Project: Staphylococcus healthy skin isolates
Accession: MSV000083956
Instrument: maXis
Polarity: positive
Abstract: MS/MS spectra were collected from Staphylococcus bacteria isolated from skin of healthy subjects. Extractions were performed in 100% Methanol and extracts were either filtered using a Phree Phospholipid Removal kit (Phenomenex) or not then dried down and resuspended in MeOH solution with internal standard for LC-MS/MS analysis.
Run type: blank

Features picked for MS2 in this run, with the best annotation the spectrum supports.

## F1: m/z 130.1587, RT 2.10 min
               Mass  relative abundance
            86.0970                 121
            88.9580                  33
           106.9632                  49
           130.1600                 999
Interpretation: The ion is C8H20N+. Class: Organonitrogen compounds. Estimated probability 1.00.
Peaks:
  86.0970 C5H12N+ (loss of C3H8)
  130.1600 C8H20N+ precursor

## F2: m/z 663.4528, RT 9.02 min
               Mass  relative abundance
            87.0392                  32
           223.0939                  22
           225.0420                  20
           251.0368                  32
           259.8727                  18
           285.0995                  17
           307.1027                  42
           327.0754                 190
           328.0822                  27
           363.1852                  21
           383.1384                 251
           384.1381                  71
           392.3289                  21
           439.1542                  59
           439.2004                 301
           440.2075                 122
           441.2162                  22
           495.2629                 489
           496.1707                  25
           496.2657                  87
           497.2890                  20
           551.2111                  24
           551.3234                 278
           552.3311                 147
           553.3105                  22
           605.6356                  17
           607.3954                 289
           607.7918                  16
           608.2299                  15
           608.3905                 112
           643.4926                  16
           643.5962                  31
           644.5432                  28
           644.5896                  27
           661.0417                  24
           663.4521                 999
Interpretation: [M+H]+ of C42H63O4P. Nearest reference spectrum Tris(2,4-di-tert-butylphenyl)phosphate, CC(C)(C)c1ccc(OP(=O)(Oc2ccc(C(C)(C)C)cc2C(C)(C)C)Oc2ccc(C(C)(C)C)cc2C(C)(C)C)c(C(C)(C)C)c1; the fit is partial, so an isomer is as likely. Compound class: Organic phosphoric acids and derivatives.
Peaks:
  327.0754 C18H16O4P+
  383.1384 C22H24O4P+
  439.2004 C26H32O4P+
  495.2629 C30H40O4P+ (loss of C12H24)
  607.3954 C38H56O4P+ (loss of C4H8)
  663.4521 C42H64O4P+ precursor
